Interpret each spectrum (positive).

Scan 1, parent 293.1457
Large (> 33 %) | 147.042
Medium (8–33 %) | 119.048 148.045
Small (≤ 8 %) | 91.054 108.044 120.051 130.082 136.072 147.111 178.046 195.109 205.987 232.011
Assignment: No annotation. It comes off at 133 s.

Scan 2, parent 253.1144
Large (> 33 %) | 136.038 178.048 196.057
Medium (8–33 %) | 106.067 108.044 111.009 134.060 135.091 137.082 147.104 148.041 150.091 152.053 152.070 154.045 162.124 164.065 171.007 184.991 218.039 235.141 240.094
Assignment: No confident match or formula. It comes off at 135 s.

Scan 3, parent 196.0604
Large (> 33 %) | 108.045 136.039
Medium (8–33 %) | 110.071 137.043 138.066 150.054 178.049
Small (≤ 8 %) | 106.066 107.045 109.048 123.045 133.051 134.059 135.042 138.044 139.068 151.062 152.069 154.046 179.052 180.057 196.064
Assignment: Formula C9H9NO4, ion [M+H]+. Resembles N-Acetyl Mesalazine (CC(=O)Nc1ccc(O)c(C(=O)O)c1) but not peak for peak; possibly an isomer. Class: Benzenoids > Benzene and substituted derivatives. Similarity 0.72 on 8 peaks. It comes off at 147 s.
Fragment ions: 178.049 C9H8NO3+ loss of H2O | 152.069 C8H10NO2+ loss of CO2 | 150.054 C8H8NO2+ loss of CH2O2 | 136.039 C7H6NO2+ loss of C2H4O2 | 108.045 C6H6NO+ loss of C3H4O3

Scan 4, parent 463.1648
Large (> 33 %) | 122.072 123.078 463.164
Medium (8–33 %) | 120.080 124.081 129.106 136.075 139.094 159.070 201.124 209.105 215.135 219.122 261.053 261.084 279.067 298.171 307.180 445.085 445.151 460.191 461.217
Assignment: Ion C19H21F2N8O4+; neutral C19H20F2N8O4, RDBE 13; structure open. It comes off at 149 s.
Fragment ions: 463.164 C19H21F2N8O4+ (precursor) | 445.151 C19H19F2N8O3+ loss of H2O | 219.122 C11H15N4O+ | 129.106 C8H14F+

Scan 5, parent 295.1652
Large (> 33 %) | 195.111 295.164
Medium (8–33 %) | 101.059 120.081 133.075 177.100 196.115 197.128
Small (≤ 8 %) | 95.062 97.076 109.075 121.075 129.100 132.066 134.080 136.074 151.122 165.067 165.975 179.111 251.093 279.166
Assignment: Ion formula C15H23N2O4+; adduct and structure open. (p = 0.99). It comes off at 154 s.
Fragment ions: 295.164 C15H23N2O4+ (precursor) | 197.128 C10H17N2O2+ loss of C5H6O2 | 195.111 C10H15N2O2+ loss of C5H8O2 | 136.074 C8H10NO+ loss of C7H13NO3 | 133.075 C8H9N2+ loss of C7H14O4 | 132.066 C5H10NO3+ loss of C10H13NO | 121.075 C7H9N2+ loss of C8H14O4 | 120.081 C8H10N+ loss of C7H13NO4 | 101.059 C5H9O2+ loss of C10H14N2O2 | 97.076 C5H9N2+ loss of C10H14O4

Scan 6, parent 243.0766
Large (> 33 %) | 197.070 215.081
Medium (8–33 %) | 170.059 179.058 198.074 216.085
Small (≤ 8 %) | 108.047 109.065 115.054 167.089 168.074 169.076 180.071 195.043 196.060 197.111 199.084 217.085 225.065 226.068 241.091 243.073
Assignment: Likely formula C13H10N2O3 ([M+H]+, ion C13H11N2O3+). (p = 0.96). It comes off at 154 s.
Fragment ions: 243.073 C13H11N2O3+ (precursor) | 225.065 C13H9N2O2+ loss of H2O | 215.081 C12H11N2O2+ loss of CO | 197.070 C12H9N2O+ loss of CH2O2 | 170.059 C11H8NO+ loss of C2H3NO2 | 169.076 C11H9N2+ loss of C2H2O3 | 115.054 C9H7+ loss of C4H4N2O3
Ranked candidates for C13H10N2O3 [M+H]+: Cc1nc(C(=O)O)cc2c1[nH]c1ccc(O)cc12 (in silico): 0.08 | 5-(6-hydroxy-1H-indol-3-yl)-1H-pyrrole-2-carboxylic acid, O=C(O)c1ccc(-c2c[nH]c3cc(O)ccc23)[nH]1: 0.04 | Cc1nc(C(=O)O)cc2c1[nH]c1cc(O)ccc12 (in silico): 0.03 | 5-(4-hydroxy-1H-indol-3-yl)-1H-pyrrole-2-carboxylic acid, O=C(O)c1ccc(-c2c[nH]c3cccc(O)c23)[nH]1: 0.03 | something else: 0.82

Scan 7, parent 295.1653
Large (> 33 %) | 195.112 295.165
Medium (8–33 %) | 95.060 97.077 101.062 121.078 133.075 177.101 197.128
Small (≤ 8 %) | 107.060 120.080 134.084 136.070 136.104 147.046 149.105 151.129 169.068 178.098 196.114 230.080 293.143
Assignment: Ion formula C15H23N2O4+; adduct and structure open. (p = 0.99). It comes off at 155 s.
Fragment ions: 295.165 C15H23N2O4+ (precursor) | 197.128 C10H17N2O2+ loss of C5H6O2 | 195.112 C10H15N2O2+ loss of C5H8O2 | 177.101 C10H13N2O+ loss of C5H10O3 | 133.075 C8H9N2+ loss of C7H14O4 | 107.060 C6H7N2+ loss of C9H16O4 | 97.077 C5H9N2+ loss of C10H14O4 | 95.060 C5H7N2+

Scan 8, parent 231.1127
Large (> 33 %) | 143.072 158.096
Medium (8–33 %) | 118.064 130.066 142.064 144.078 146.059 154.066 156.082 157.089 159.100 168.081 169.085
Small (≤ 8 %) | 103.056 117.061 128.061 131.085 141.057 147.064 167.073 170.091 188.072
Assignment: Level 3: C13H14N2O2 | [M+H]+ | Tetrahydroharman-3-carboxylic acid or isomer | CC1NC(C(=O)O)Cc2c1[nH]c1ccccc21. Belongs to Harmala alkaloids. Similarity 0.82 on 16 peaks. It comes off at 163 s.
Fragment ions: 168.081 C12H10N+ loss of CH5NO2 | 158.096 C11H12N+ loss of C2H3NO2 | 156.082 C11H10N+ loss of C2H5NO2 | 154.066 C11H8N+ loss of C2H7NO2 | 146.059 C9H8NO+ loss of C4H7NO | 142.064 C10H8N+ loss of C3H7NO2 | 130.066 C9H8N+ loss of C4H7NO2 | 118.064 C8H8N+ loss of C5H7NO2

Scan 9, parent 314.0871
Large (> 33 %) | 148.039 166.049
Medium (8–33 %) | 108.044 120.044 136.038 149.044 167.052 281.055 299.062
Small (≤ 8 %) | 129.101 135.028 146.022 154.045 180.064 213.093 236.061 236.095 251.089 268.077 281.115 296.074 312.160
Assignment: Likely formula C13H15NO8 ([M+H]+, ion C13H16NO8+). (p = 0.95). It comes off at 172 s.
Fragment ions: 180.064 C9H10NO3+ loss of C4H6O5 | 166.049 C8H8NO3+ loss of C5H8O5 | 148.039 C8H6NO2+ loss of C5H10O6 | 136.038 C7H6NO2+ loss of C6H10O6 | 120.044 C7H6NO+ loss of C6H10O7 | 108.044 C6H6NO+
Ranked candidates for C13H15NO8 [M+H]+: CC(O)(CC(Nc1cc(C(=O)O)ccc1O)C(=O)O)C(=O)O: 0.17 | O=CC(O)C(O)C(O)C(=O)CNc1c(O)cccc1C(=O)O (in silico): 0.03 | something else: 0.80

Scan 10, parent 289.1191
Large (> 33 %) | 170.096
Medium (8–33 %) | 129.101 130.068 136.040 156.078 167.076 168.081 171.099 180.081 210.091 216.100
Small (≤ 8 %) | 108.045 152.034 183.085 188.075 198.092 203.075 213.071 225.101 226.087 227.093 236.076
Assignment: Likely formula C15H16N2O4 ([M+H]+, ion C15H17N2O4+). (p = 0.93). It comes off at 176 s.
Fragment ions: 226.087 C14H12NO2+ loss of CH5NO2 | 225.101 C14H13N2O+ loss of CH2O2 + H2O | 216.100 C13H14NO2+ loss of C2H3NO2 | 210.091 C14H12NO+ loss of CH5NO3 | 198.092 C13H12NO+ loss of C2H5NO3 | 180.081 C13H10N+ loss of C2H7NO4 | 170.096 C12H12N+ loss of C3H5NO4 | 168.081 C12H10N+ loss of C3H7NO4 | 152.034 C7H6NO3+ loss of C8H11NO | 136.040 C7H6NO2+ loss of C8H11NO2 | 108.045 C6H6NO+ loss of C9H11NO3
Ranked candidates for C15H16N2O4 [M+H]+: O=C(O)CCC1NC(C(=O)O)Cc2c1[nH]c1ccccc21: 0.49 | O=C(O)CCC1(C(=O)O)NCCc2c1[nH]c1ccccc21: 0.09 | something else: 0.42

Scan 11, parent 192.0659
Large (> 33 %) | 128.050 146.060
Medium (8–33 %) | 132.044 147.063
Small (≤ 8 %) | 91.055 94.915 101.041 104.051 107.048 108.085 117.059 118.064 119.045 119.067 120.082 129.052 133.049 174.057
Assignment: (2-oxo-2,3-dihydro-1H-indol-3-yl)acetic acid, C10H9NO3, [M+H]+, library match (level 2). SMILES O=C(O)CC1C(O)=Nc2ccccc21 Ambiguous: 2-oxo-1,2,3,4-tetrahydroquinoline-4-carboxylic acid (O=C1CC(C(=O)O)c2ccccc2N1) fits too. Class: Indoles and derivatives. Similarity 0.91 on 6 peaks. It comes off at 177 s.
Fragment ions: 146.060 C9H8NO+ loss of CH2O2 | 132.044 C8H6NO+ loss of C2H4O2 | 128.050 C9H6N+ loss of CH2O2 + H2O | 118.064 C8H8N+ loss of C2H2O3 | 91.055 C7H7+ loss of C3H3NO3

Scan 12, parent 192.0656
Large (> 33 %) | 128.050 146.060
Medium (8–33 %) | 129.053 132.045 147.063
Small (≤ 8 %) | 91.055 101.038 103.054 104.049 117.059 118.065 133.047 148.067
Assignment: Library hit: (2-oxo-2,3-dihydro-1H-indol-3-yl)acetic acid; C10H9NO3; [M+H]+; O=C(O)CC1C(O)=Nc2ccccc21. (Organoheterocyclic compounds > Indoles and derivatives). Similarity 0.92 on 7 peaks. It comes off at 178 s.
Fragment ions: 146.060 C9H8NO+ loss of CH2O2 | 132.045 C8H6NO+ loss of C2H4O2 | 128.050 C9H6N+ loss of CH2O2 + H2O | 118.065 C8H8N+ loss of C2H2O3 | 104.049 C7H6N+ loss of C3H4O3 | 101.038 C8H5+ loss of C2H5NO3 | 91.055 C7H7+ benzyl/tropylium

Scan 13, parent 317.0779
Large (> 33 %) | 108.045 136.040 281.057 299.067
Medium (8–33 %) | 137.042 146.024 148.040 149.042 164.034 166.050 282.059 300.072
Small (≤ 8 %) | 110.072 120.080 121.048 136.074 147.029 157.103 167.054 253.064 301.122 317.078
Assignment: Likely formula C15H12N2O6 ([M+H]+, ion C15H13N2O6+). Likely class: Benzene and substituted derivatives. (p = 0.98). It comes off at 179 s.
Fragment ions: 317.078 C15H13N2O6+ (precursor) | 299.067 C15H11N2O5+ loss of H2O | 281.057 C15H9N2O4+ loss of 2 H2O | 166.050 C8H8NO3+ loss of C7H5NO3 | 164.034 C8H6NO3+ loss of C7H7NO3 | 148.040 C8H6NO2+ loss of C7H7NO4 | 136.040 C7H6NO2+ loss of C8H7NO4 | 108.045 C6H6NO+

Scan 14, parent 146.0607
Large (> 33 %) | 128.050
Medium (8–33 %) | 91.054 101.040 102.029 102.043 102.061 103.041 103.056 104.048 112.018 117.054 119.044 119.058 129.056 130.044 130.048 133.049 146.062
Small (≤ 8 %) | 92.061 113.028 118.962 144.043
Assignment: Ion formula C9H8NO+; adduct and structure open. May be an in-source fragment. (p = 1.00). It comes off at 181 s.
Fragment ions: 128.050 C9H6N+ loss of H2O | 104.048 C7H6N+ loss of C2H2O | 101.040 C8H5+ loss of CH3NO | 91.054 C7H7+ loss of C2HNO

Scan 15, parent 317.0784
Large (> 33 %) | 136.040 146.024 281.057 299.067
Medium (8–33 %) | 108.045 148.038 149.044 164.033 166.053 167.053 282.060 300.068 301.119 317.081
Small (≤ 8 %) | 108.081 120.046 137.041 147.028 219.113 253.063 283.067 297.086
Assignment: Likely formula C15H12N2O6 ([M+H]+, ion C15H13N2O6+). Likely class: Benzene and substituted derivatives. (p = 0.97). It comes off at 182 s.
Fragment ions: 299.067 C15H11N2O5+ loss of H2O | 281.057 C15H9N2O4+ loss of 2 H2O | 164.033 C8H6NO3+ loss of C7H7NO3 | 148.038 C8H6NO2+ loss of C7H7NO4 | 136.040 C7H6NO2+ loss of C8H7NO4 | 108.045 C6H6NO+

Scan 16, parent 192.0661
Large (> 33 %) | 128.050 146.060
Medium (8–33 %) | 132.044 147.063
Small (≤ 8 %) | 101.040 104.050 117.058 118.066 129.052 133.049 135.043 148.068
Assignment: (2-oxo-2,3-dihydro-1H-indol-3-yl)acetic acid, C10H9NO3, [M+H]+, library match (level 2). SMILES O=C(O)CC1C(O)=Nc2ccccc21. Belongs to Organoheterocyclic compounds / Indoles and derivatives. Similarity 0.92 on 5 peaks. It comes off at 183 s.
Fragment ions: 146.060 C9H8NO+ loss of CH2O2 | 132.044 C8H6NO+ loss of C2H4O2 | 128.050 C9H6N+ loss of CH2O2 + H2O | 118.066 C8H8N+ loss of C2H2O3 | 104.050 C7H6N+ loss of C3H4O3

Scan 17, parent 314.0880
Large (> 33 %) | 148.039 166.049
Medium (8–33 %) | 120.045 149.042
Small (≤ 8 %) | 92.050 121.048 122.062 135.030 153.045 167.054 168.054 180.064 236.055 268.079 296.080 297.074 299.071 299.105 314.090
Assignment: Likely formula C13H15NO8 ([M+H]+, ion C13H16NO8+). (p = 0.99). It comes off at 187 s.
Fragment ions: 314.090 C13H16NO8+ (precursor) | 180.064 C9H10NO3+ loss of C4H6O5 | 166.049 C8H8NO3+ loss of C5H8O5 | 148.039 C8H6NO2+ loss of C5H10O6 | 120.045 C7H6NO+ loss of C6H10O7

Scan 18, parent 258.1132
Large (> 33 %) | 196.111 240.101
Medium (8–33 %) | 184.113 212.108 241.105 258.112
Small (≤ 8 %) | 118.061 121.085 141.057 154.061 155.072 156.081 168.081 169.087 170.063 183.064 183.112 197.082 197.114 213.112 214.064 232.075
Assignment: Likely formula C15H15NO3 ([M+H]+, ion C15H16NO3+). (p = 0.91). It comes off at 188 s.
Fragment ions: 258.112 C15H16NO3+ (precursor) | 240.101 C15H14NO2+ loss of H2O | 212.108 C14H14NO+ loss of CH2O2 | 196.111 C14H14N+ loss of CH2O3 | 184.113 C13H14N+ loss of C2H2O3

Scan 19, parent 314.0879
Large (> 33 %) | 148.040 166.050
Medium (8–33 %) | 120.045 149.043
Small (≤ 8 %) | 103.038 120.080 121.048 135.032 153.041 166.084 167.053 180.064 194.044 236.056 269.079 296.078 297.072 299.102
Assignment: Likely formula C13H15NO8 ([M+H]+, ion C13H16NO8+). (p = 0.99). It comes off at 189 s.
Fragment ions: 180.064 C9H10NO3+ loss of C4H6O5 | 166.050 C8H8NO3+ loss of C5H8O5 | 148.040 C8H6NO2+ loss of C5H10O6 | 120.045 C7H6NO+ loss of C6H10O7

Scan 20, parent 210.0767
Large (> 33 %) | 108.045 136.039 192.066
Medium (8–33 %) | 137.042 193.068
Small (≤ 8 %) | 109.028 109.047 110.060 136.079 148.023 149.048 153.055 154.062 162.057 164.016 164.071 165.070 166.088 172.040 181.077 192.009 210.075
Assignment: Ion formula C10H12NO4+; adduct and structure open. Likely class: Benzene and substituted derivatives. (p = 1.00). It comes off at 194 s.
Fragment ions: 210.075 C10H12NO4+ (precursor) | 192.066 C10H10NO3+ loss of H2O | 164.071 C9H10NO2+ loss of CH2O2 | 136.039 C7H6NO2+ loss of C3H6O2 | 110.060 C6H8NO+ loss of C4H4O3 | 108.045 C6H6NO+ loss of C4H6O3

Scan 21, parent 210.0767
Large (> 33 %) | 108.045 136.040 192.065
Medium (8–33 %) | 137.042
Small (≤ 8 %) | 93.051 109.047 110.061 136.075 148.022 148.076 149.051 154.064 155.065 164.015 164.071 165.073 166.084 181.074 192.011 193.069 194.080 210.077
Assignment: Ion formula C10H12NO4+; adduct and structure open. Likely class: Benzene and substituted derivatives. (p = 1.00). It comes off at 195 s.
Fragment ions: 210.077 C10H12NO4+ (precursor) | 192.065 C10H10NO3+ loss of H2O | 164.071 C9H10NO2+ loss of CH2O2 | 136.040 C7H6NO2+ loss of C3H6O2 | 108.045 C6H6NO+ loss of C4H6O3

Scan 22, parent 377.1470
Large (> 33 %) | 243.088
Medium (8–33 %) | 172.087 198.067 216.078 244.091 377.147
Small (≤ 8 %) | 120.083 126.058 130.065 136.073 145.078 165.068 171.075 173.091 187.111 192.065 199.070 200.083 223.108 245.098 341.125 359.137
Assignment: [M+H]+ of C17H20N4O6: Riboflavin, Cc1cc2nc3c(=O)[nH]c(=O)nc-3n(CC(O)C(O)C(O)CO)c2cc1C. Likely class: Pteridines and derivatives. (p = 0.92). It comes off at 196 s.
Fragment ions: 377.147 C17H21N4O6+ (precursor) | 359.137 C17H19N4O5+ loss of H2O | 198.067 C11H8N3O+ loss of C6H13NO5 | 172.087 C10H10N3+
Ranked candidates for C17H20N4O6 [M+H]+: Riboflavin, Cc1cc2nc3c(=O)[nH]c(=O)nc-3n(CC(O)C(O)C(O)CO)c2cc1C: 0.92 | something else: 0.08

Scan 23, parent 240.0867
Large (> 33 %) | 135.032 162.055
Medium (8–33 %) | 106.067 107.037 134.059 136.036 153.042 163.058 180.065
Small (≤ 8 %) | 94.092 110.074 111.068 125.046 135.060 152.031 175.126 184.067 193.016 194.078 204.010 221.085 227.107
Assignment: Likely formula C11H13NO5 ([M+H]+, ion C11H14NO5+). Likely class: Carboxylic acids and derivatives. (p = 0.96). It comes off at 199 s.
Fragment ions: 180.065 C9H10NO3+ loss of C2H4O2 | 162.055 C9H8NO2+ loss of C2H6O3 | 134.059 C8H8NO+ loss of C3H6O4

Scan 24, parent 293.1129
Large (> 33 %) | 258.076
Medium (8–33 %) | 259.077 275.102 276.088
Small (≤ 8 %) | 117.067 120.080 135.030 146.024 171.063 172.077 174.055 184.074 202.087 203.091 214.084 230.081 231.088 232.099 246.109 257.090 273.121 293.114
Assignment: Ion formula C14H17N2O5+; adduct and structure open. (p = 1.00). It comes off at 202 s.
Fragment ions: 293.114 C14H17N2O5+ (precursor) | 275.102 C14H15N2O4+ loss of H2O | 258.076 C14H12NO4+ loss of H2O + NH3 | 257.090 C14H13N2O3+ loss of 2 H2O | 230.081 C13H12NO3+ loss of CH5NO2 | 174.055 C10H8NO2+ loss of C4H9NO3

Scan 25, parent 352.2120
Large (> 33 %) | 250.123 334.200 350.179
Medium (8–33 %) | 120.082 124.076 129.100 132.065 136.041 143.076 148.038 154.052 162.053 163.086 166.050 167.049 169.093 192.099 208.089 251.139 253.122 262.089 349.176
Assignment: Ion formula C19H30NO5+; adduct and structure open. (p = 0.94). It comes off at 214 s.
Fragment ions: 334.200 C19H28NO4+ loss of H2O | 253.122 C17H17O2+ loss of C2H13NO3 | 250.123 C17H16NO+ loss of C2H14O4 | 167.049 C12H7O+ loss of C7H23NO4 | 166.050 C8H8NO3+ loss of C11H22O2 | 162.053 C9H8NO2+ loss of C10H22O3 | 148.038 C8H6NO2+ | 132.065 C5H10NO3+ | 124.076 C7H10NO+ | 120.082 C8H10N+

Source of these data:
Listed for the study as a whole: Homo sapiens, Rattus norvegicus
Instrument: maXis
Preparation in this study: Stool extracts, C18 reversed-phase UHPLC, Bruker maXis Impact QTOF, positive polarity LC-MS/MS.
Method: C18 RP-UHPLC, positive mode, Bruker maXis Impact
Material: stool
Study: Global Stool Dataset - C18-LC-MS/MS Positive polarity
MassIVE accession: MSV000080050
